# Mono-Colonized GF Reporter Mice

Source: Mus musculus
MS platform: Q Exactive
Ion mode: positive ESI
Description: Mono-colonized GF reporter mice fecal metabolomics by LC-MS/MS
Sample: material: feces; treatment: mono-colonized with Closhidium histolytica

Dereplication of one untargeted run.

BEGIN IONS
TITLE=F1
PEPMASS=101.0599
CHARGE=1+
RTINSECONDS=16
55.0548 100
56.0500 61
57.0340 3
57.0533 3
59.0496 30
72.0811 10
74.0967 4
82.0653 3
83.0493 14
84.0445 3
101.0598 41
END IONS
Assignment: Likely formula C5H8O2 ([M+H]+, ion C5H9O2+). Confidence 0.98.
Fragment ions: 55.0548 = C4H7+ loss of CH2O2; 59.0496 = C3H7O+ loss of C2H2O; 83.0493 = C5H7O+ loss of H2O; 101.0598 = C5H9O2+ (precursor)
Structure candidates for C5H8O2 [M+H]+, most likely first: 5-valerolactone, O=C1CCCCO1: 0.49; 4-pentenoic acid, C=CCCC(=O)O: 0.05; Gamma-Valerolactone, CC1CCC(=O)O1: 0.05; Glutaraldehyde, O=CCCCC=O: 0.03; something else: 0.38

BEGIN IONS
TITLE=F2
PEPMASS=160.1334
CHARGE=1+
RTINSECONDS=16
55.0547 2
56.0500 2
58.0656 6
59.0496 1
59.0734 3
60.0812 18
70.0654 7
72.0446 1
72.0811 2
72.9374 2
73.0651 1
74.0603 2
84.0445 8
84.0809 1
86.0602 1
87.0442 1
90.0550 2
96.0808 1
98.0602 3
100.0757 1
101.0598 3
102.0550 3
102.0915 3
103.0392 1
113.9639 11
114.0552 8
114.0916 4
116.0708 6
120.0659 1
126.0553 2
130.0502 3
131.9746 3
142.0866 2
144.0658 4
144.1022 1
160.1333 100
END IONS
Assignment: The ion is C8H18NO2+. Confidence 0.93.
Fragment ions: 55.0547 = C4H7+; 56.0500 = C3H6N+; 58.0656 = C3H8N+; 59.0496 = C3H7O+; 60.0812 = C3H10N+; 70.0654 = C4H8N+ loss of C4H10O2; 72.0446 = C3H6NO+ loss of C5H12O; 72.0811 = C4H10N+ loss of C4H8O2; 73.0651 = C4H9O+ loss of C4H9NO; 74.0603 = C3H8NO+ loss of C5H10O; 84.0445 = C4H6NO+ loss of C4H12O; 84.0809 = C5H10N+ loss of C3H8O2; 86.0602 = C4H8NO+ loss of C4H10O; 87.0442 = C4H7O2+ loss of C4H11N; 90.0550 = C3H8NO2+ loss of C5H10; 96.0808 = C6H10N+ loss of C2H8O2; 98.0602 = C5H8NO+ loss of C3H10O; 100.0757 = C5H10NO+ loss of C3H8O; 101.0598 = C5H9O2+ loss of C3H9N; 102.0550 = C4H8NO2+ loss of C4H10; 102.0915 = C5H12NO+ loss of C3H6O; 114.0916 = C6H12NO+ loss of C2H6O; 116.0708 = C5H10NO2+ loss of C3H8; 144.1022 = C7H14NO2+ loss of CH4; 160.1333 = C8H18NO2+ (precursor)

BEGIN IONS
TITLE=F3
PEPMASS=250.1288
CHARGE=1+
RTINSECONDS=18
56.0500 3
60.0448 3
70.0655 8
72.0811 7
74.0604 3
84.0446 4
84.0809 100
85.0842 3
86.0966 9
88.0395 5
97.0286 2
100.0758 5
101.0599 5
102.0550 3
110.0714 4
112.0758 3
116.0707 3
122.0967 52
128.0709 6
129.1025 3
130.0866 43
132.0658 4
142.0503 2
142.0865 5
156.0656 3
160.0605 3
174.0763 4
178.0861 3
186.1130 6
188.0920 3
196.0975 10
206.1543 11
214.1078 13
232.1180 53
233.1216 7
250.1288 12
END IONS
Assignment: Likely formula C10H19NO6 ([M+H]+, ion C10H20NO6+). Confidence 0.94.
Fragment ions: 70.0655 = C4H8N+; 72.0811 = C4H10N+; 84.0446 = C4H6NO+; 84.0809 = C5H10N+; 86.0966 = C5H12N+; 88.0395 = C3H6NO2+; 100.0758 = C5H10NO+; 101.0599 = C5H9O2+; 122.0967 = C8H12N+; 128.0709 = C6H10NO2+; 130.0866 = C6H12NO2+; 142.0865 = C7H12NO2+; 186.1130 = C9H16NO3+ loss of CH2O2 + H2O; 196.0975 = C10H14NO3+ loss of 3 H2O; 214.1078 = C10H16NO4+ loss of 2 H2O; 232.1180 = C10H18NO5+ loss of H2O; 250.1288 = C10H20NO6+ (precursor)
Structure candidates for C10H19NO6 [M+H]+, most likely first: Conagenin, CC(O)C(C)C(O)C(=O)NC(C)(CO)C(=O)O: 0.23; CC(C)C(NCC(=O)C(O)C(O)CO)C(=O)O: 0.11; something else: 0.66

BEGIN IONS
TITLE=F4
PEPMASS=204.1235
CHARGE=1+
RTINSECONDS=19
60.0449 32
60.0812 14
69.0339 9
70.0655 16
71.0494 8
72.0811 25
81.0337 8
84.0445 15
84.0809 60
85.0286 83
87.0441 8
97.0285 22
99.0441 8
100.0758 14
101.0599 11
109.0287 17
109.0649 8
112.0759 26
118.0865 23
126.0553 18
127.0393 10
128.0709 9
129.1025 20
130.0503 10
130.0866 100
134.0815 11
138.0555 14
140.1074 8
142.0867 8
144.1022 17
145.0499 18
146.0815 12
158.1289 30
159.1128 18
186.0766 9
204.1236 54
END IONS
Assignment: Precursor ion composition C9H18NO4+; no structure assigned.
Fragment ions: 60.0449 = C2H6NO+; 60.0812 = C3H10N+; 69.0339 = C4H5O+; 70.0655 = C4H8N+; 71.0494 = C4H7O+; 72.0811 = C4H10N+; 81.0337 = C5H5O+; 84.0445 = C4H6NO+; 84.0809 = C5H10N+; 85.0286 = C4H5O2+; 87.0441 = C4H7O2+; 97.0285 = C5H5O2+; 99.0441 = C5H7O2+; 100.0758 = C5H10NO+; 101.0599 = C5H9O2+; 109.0287 = C6H5O2+ loss of C3H13NO2; 109.0649 = C7H9O+ loss of C2H9NO3; 112.0759 = C6H10NO+ loss of C3H8O3; 118.0865 = C5H12NO2+ loss of C4H6O2; 126.0553 = C6H8NO2+ loss of C3H10O2; 127.0393 = C6H7O3+ loss of C3H11NO; 128.0709 = C6H10NO2+ loss of C3H8O2; 130.0503 = C5H8NO3+ loss of C4H10O; 130.0866 = C6H12NO2+ loss of C3H6O2; 134.0815 = C5H12NO3+ loss of C4H6O; 138.0555 = C7H8NO2+ loss of C2H10O2; 140.1074 = C8H14NO+ loss of CH2O2 + H2O; 142.0867 = C7H12NO2+ loss of C2H6O2; 144.1022 = C7H14NO2+ loss of C2H4O2; 145.0499 = C6H9O4+ loss of C3H9N; 146.0815 = C6H12NO3+ loss of C3H6O; 204.1236 = C9H18NO4+ (precursor)

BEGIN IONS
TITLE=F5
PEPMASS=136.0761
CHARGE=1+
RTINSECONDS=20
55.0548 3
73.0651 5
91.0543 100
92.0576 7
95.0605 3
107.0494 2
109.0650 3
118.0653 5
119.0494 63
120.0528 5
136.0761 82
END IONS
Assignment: The ion is C8H10NO+. Possibly formed in the source. Confidence 1.00.
Fragment ions: 91.0543 = C7H7+ loss of CH3NO; 118.0653 = C8H8N+ loss of H2O; 119.0494 = C8H7O+ loss of NH3; 136.0761 = C8H10NO+ (precursor)

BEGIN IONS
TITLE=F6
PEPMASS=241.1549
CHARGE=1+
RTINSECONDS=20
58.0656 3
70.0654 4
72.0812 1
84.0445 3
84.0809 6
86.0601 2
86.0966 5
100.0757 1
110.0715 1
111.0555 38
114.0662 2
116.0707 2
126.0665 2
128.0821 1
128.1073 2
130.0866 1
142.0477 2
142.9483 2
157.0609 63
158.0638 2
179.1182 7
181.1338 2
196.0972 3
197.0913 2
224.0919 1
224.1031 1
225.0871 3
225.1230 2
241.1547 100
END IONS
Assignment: The ion is C12H21N2O3+. Confidence 0.99.
Fragment ions: 58.0656 = C3H8N+; 70.0654 = C4H8N+; 84.0445 = C4H6NO+; 84.0809 = C5H10N+; 86.0966 = C5H12N+; 111.0555 = C5H7N2O+; 157.0609 = C6H9N2O3+ loss of C6H12; 179.1182 = C10H15N2O+ loss of C2H6O2; 196.0972 = C10H14NO3+ loss of C2H7N; 241.1547 = C12H21N2O3+ (precursor)

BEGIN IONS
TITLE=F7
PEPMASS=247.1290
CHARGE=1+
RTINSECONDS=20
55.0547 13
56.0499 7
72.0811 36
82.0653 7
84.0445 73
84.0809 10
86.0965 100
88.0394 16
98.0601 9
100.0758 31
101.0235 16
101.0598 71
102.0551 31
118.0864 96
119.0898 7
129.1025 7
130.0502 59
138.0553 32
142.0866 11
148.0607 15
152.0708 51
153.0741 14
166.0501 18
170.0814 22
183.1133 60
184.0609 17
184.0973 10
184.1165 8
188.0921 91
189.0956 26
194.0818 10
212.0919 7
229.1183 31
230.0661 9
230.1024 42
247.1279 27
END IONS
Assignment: Likely formula C10H18N2O5 ([M+H]+, ion C10H19N2O5+). Likely class: Carboxylic acids and derivatives. Confidence 0.94.
Fragment ions: 55.0547 = C4H7+; 56.0499 = C3H6N+; 72.0811 = C4H10N+; 82.0653 = C5H8N+; 84.0445 = C4H6NO+; 84.0809 = C5H10N+; 86.0965 = C5H12N+; 88.0394 = C3H6NO2+; 98.0601 = C5H8NO+; 100.0758 = C5H10NO+; 101.0235 = C4H5O3+; 101.0598 = C5H9O2+; 102.0551 = C4H8NO2+; 118.0864 = C5H12NO2+; 129.1025 = C6H13N2O+; 130.0502 = C5H8NO3+; 138.0553 = C7H8NO2+; 142.0866 = C7H12NO2+; 148.0607 = C5H10NO4+ loss of C5H9NO; 152.0708 = C8H10NO2+ loss of C2H9NO3; 166.0501 = C8H8NO3+ loss of C2H11NO2; 170.0814 = C8H12NO3+ loss of C2H7NO2; 183.1133 = C9H15N2O2+ loss of CH2O2 + H2O; 184.0609 = C8H10NO4+ loss of C2H9NO; 184.0973 = C9H14NO3+ loss of CH5NO2; 188.0921 = C8H14NO4+ loss of C2H5NO; 194.0818 = C10H12NO3+ loss of 2 H2O + NH3; 212.0919 = C10H14NO4+ loss of H2O + NH3; 229.1183 = C10H17N2O4+ loss of H2O; 230.1024 = C10H16NO5+ loss of NH3; 247.1279 = C10H19N2O5+ (precursor)
Structure candidates for C10H18N2O5 [M+H]+, most likely first: 2-(5-aminopentanoylamino)pentanedioic acid, NCCCCC(=O)NC(CCC(=O)O)C(=O)O: 0.16; gamma-glutamylvaline, CC(C)C(NC(=O)CCC(N)C(=O)O)C(=O)O: 0.08; something else: 0.76

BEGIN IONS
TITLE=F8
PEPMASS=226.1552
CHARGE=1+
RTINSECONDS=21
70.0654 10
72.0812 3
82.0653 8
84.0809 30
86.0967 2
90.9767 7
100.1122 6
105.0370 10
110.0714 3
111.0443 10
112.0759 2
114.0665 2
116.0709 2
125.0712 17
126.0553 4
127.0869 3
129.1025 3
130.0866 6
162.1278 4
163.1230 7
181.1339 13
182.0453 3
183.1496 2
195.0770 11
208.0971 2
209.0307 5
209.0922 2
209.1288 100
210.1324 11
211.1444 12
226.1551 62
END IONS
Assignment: Likely formula C11H19N3O2 ([M+H]+, ion C11H20N3O2+). Confidence 0.78.
Fragment ions: 70.0654 = C4H8N+; 82.0653 = C5H8N+; 84.0809 = C5H10N+; 100.1122 = C6H14N+; 111.0443 = C6H7O2+; 125.0712 = C6H9N2O+; 130.0866 = C6H12NO2+ loss of C5H8N2; 163.1230 = C10H15N2+ loss of CH5NO2; 181.1339 = C10H17N2O+ loss of CH3NO; 209.1288 = C11H17N2O2+ loss of NH3; 226.1551 = C11H20N3O2+ (precursor)
Structure candidates for C11H19N3O2 [M+H]+, most likely first: NCCCCC1NC(=O)C2CCCN2C1=O: 0.33; something else: 0.67

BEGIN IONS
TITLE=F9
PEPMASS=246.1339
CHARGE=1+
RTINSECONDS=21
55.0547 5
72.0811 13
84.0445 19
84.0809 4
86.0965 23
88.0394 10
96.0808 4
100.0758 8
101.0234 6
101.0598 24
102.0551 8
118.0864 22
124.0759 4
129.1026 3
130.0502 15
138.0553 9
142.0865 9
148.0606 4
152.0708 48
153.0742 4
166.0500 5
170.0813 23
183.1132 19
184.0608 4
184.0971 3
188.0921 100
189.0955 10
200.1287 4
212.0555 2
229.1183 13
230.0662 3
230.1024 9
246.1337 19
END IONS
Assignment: Likely formula C11H19NO5 ([M+H]+, ion C11H20NO5+). Confidence 0.98.
Fragment ions: 55.0547 = C4H7+; 72.0811 = C4H10N+; 84.0445 = C4H6NO+; 86.0965 = C5H12N+; 88.0394 = C3H6NO2+; 100.0758 = C5H10NO+; 101.0234 = C4H5O3+; 101.0598 = C5H9O2+; 102.0551 = C4H8NO2+; 118.0864 = C5H12NO2+; 124.0759 = C7H10NO+; 130.0502 = C5H8NO3+; 142.0865 = C7H12NO2+; 148.0606 = C5H10NO4+ loss of C6H10O; 152.0708 = C8H10NO2+ loss of C3H10O3; 166.0500 = C8H8NO3+ loss of C3H12O2; 170.0813 = C8H12NO3+ loss of C3H8O2; 184.0608 = C8H10NO4+ loss of C3H10O; 188.0921 = C8H14NO4+ loss of C3H6O; 200.1287 = C10H18NO3+ loss of CH2O2; 230.1024 = C10H16NO5+ loss of CH4; 246.1337 = C11H20NO5+ (precursor)

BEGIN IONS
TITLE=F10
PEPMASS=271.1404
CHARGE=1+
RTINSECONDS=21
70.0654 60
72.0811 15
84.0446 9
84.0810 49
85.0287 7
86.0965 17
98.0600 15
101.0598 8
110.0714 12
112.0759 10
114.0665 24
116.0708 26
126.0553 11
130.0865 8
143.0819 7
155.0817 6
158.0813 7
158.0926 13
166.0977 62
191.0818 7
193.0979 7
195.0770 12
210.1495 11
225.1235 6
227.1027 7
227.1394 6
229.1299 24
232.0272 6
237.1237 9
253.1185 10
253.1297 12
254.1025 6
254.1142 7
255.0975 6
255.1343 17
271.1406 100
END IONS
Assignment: Likely formula C11H18N4O4 ([M+H]+, ion C11H19N4O4+). Likely class: Carboxylic acids and derivatives. Confidence 0.90.
Fragment ions: 70.0654 = C4H8N+; 72.0811 = C4H10N+; 84.0446 = C4H6NO+; 84.0810 = C5H10N+; 85.0287 = C4H5O2+; 86.0965 = C5H12N+; 98.0600 = C5H8NO+; 101.0598 = C5H9O2+; 110.0714 = C5H8N3+; 112.0759 = C6H10NO+; 114.0665 = C4H8N3O+; 116.0708 = C5H10NO2+; 126.0553 = C6H8NO2+; 130.0865 = C6H12NO2+; 143.0819 = C6H11N2O2+; 155.0817 = C7H11N2O2+; 158.0813 = C7H12NO3+; 158.0926 = C6H12N3O2+; 166.0977 = C8H12N3O+; 191.0818 = C10H11N2O2+ loss of CH8N2O2; 193.0979 = C10H13N2O2+ loss of CH6N2O2; 195.0770 = C9H11N2O3+ loss of C2H8N2O; 227.1027 = C10H15N2O4+ loss of CH4N2; 229.1299 = C9H17N4O3+ loss of C2H2O; 253.1297 = C11H17N4O3+ loss of H2O; 254.1142 = C11H16N3O4+ loss of NH3; 271.1406 = C11H19N4O4+ (precursor)
Structure candidates for C11H18N4O4 [M+H]+, most likely first: CC(=O)NC(CCCNc1nc(O)c(C)[nH]1)C(=O)O: 0.53; something else: 0.47

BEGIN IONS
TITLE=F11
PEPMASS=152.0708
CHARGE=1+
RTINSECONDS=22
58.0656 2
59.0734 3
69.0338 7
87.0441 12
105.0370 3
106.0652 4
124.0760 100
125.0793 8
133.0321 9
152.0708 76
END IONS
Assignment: The ion is C8H10NO2+. Likely class: Pyridines and derivatives. Confidence 1.00.
Fragment ions: 69.0338 = C4H5O+ loss of C4H5NO; 87.0441 = C4H7O2+ loss of C4H3N; 106.0652 = C7H8N+ loss of CH2O2; 124.0760 = C7H10NO+ loss of CO; 152.0708 = C8H10NO2+ (precursor)

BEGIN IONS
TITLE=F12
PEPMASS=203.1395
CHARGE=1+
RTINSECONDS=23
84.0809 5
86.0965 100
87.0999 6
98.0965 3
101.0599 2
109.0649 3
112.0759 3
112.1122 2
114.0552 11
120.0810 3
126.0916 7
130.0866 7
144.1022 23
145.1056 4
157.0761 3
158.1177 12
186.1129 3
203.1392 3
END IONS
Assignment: Likely formula C9H18N2O3 ([M+H]+, ion C9H19N2O3+). Likely class: Carboxylic acids and derivatives. Confidence 0.96.
Fragment ions: 84.0809 = C5H10N+; 86.0965 = C5H12N+; 114.0552 = C5H8NO2+ loss of C4H11NO; 126.0916 = C7H12NO+ loss of C2H7NO2; 130.0866 = C6H12NO2+ loss of C3H7NO; 144.1022 = C7H14NO2+ loss of C2H5NO; 158.1177 = C8H16NO2+ loss of CH3NO; 203.1392 = C9H19N2O3+ (precursor)
Structure candidates for C9H18N2O3 [M+H]+, most likely first: Leu-ala, CC(C)CC(N)C(=O)NC(C)C(=O)O: 0.22; H-ile-ala-oh, CCC(C)C(N)C(=O)NC(C)C(=O)O: 0.06; something else: 0.72

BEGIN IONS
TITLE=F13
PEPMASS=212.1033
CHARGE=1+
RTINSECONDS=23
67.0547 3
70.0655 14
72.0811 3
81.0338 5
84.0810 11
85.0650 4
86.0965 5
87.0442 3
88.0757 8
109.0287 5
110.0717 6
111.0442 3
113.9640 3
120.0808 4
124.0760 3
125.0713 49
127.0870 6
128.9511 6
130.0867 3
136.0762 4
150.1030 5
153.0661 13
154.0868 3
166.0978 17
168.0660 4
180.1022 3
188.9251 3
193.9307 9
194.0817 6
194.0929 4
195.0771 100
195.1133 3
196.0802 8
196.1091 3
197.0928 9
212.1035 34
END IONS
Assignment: The ion is C9H14N3O3+. Confidence 1.00.
Fragment ions: 70.0655 = C4H8N+; 81.0338 = C5H5O+; 84.0810 = C5H10N+; 86.0965 = C5H12N+; 88.0757 = C4H10NO+; 109.0287 = C6H5O2+; 110.0717 = C5H8N3+; 125.0713 = C6H9N2O+ loss of C3H5NO2; 127.0870 = C6H11N2O+ loss of C3H3NO2; 136.0762 = C8H10NO+ loss of CH4N2O2; 150.1030 = C8H12N3+ loss of CH2O3; 153.0661 = C7H9N2O2+ loss of C2H5NO; 166.0978 = C8H12N3O+ loss of CH2O2; 195.0771 = C9H11N2O3+ loss of NH3; 212.1035 = C9H14N3O3+ (precursor)

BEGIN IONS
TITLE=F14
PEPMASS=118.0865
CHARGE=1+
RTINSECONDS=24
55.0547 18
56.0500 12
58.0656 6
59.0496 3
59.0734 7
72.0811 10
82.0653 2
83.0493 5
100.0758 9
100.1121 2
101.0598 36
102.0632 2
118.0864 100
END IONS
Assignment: The ion is C5H12NO2+. Likely class: Fatty Acyls. Confidence 1.00.
Fragment ions: 55.0547 = C4H7+ loss of CH5NO2; 56.0500 = C3H6N+ loss of C2H6O2; 58.0656 = C3H8N+ loss of C2H4O2; 59.0496 = C3H7O+ loss of C2H5NO; 72.0811 = C4H10N+ loss of CH2O2; 82.0653 = C5H8N+ loss of 2 H2O; 83.0493 = C5H7O+ loss of H2O + NH3; 100.0758 = C5H10NO+ loss of H2O; 101.0598 = C5H9O2+ loss of NH3; 118.0864 = C5H12NO2+ (precursor)

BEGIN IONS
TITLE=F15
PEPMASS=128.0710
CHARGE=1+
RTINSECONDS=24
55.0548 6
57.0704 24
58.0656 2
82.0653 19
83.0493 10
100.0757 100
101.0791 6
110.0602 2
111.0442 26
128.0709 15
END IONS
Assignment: The ion is C6H10NO2+. Confidence 0.98.
Fragment ions: 55.0548 = C4H7+ loss of C2H3NO2; 57.0704 = C4H9+ loss of C2HNO2; 82.0653 = C5H8N+ loss of CH2O2; 83.0493 = C5H7O+ loss of CH3NO; 100.0757 = C5H10NO+ loss of CO; 111.0442 = C6H7O2+ loss of NH3; 128.0709 = C6H10NO2+ (precursor)

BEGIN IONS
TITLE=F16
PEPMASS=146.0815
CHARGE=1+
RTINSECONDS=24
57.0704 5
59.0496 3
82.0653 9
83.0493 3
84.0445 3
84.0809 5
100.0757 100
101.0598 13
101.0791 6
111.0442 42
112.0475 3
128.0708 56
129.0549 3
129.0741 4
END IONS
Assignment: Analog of adipic acid (O=C(O)CCCCC(=O)O); mass difference -0.9840, +HN -O. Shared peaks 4, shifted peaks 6. Likely C6H11NO3, observed as [M+H]+. Most simply O replaced by NH (such as acid to amide), position undetermined. The link is tentative.
Fragment ions: 59.0496 = C3H7O+ loss of C3H5NO2; 82.0653 = C5H8N+ loss of CH2O2 + H2O; 83.0493 = C5H7O+ loss of CH5NO2; 84.0445 = C4H6NO+ loss of C2H6O2; 100.0757 = C5H10NO+ loss of CH2O2; 101.0598 = C5H9O2+ loss of CH3NO; 111.0442 = C6H7O2+ loss of H2O + NH3; 128.0708 = C6H10NO2+ loss of H2O; 129.0549 = C6H9O3+ loss of NH3

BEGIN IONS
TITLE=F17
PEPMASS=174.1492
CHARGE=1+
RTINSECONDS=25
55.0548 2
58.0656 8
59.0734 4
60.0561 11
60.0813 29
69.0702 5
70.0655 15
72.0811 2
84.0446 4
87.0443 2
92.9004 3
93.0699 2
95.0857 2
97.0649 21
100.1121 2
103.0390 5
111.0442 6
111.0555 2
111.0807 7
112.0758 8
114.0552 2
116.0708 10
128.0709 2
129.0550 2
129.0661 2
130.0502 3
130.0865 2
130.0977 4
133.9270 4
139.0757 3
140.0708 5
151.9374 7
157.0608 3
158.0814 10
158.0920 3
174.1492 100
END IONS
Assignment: The ion is C9H20NO2+. Confidence 0.91.
Fragment ions: 55.0548 = C4H7+; 58.0656 = C3H8N+; 60.0813 = C3H10N+; 69.0702 = C5H9+; 70.0655 = C4H8N+; 72.0811 = C4H10N+; 84.0446 = C4H6NO+ loss of C5H14O; 87.0443 = C4H7O2+ loss of C5H13N; 93.0699 = C7H9+ loss of C2H11NO2; 95.0857 = C7H11+ loss of C2H9NO2; 97.0649 = C6H9O+ loss of C3H11NO; 100.1121 = C6H14N+ loss of C3H6O2; 111.0807 = C7H11O+ loss of C2H9NO; 112.0758 = C6H10NO+ loss of C3H10O; 116.0708 = C5H10NO2+ loss of C4H10; 130.0865 = C6H12NO2+ loss of C3H8; 174.1492 = C9H20NO2+ (precursor)

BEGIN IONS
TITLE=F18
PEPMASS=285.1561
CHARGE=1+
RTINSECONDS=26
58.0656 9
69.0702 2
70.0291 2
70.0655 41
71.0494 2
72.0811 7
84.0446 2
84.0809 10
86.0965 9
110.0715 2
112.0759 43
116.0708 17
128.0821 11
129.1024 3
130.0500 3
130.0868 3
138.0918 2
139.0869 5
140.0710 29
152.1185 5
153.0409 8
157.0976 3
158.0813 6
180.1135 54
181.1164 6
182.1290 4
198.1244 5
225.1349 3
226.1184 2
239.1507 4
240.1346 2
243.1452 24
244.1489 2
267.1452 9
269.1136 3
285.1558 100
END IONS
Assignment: Likely formula C12H20N4O4 ([M+H]+, ion C12H21N4O4+). Likely class: Carboxylic acids and derivatives. Confidence 0.83.
Fragment ions: 58.0656 = C3H8N+; 70.0655 = C4H8N+; 72.0811 = C4H10N+; 84.0809 = C5H10N+; 86.0965 = C5H12N+; 112.0759 = C6H10NO+; 116.0708 = C5H10NO2+; 128.0821 = C5H10N3O+; 129.1024 = C6H13N2O+; 130.0500 = C5H8NO3+; 139.0869 = C7H11N2O+; 140.0710 = C7H10NO2+; 152.1185 = C8H14N3+; 153.0409 = C5H5N4O2+; 157.0976 = C7H13N2O2+; 158.0813 = C7H12NO3+; 180.1135 = C9H14N3O+; 182.1290 = C9H16N3O+; 198.1244 = C9H16N3O2+ loss of C3H5NO2; 225.1349 = C10H17N4O2+ loss of C2H4O2; 239.1507 = C11H19N4O2+ loss of CH2O2; 243.1452 = C10H19N4O3+ loss of C2H2O; 267.1452 = C12H19N4O3+ loss of H2O; 285.1558 = C12H21N4O4+ (precursor)
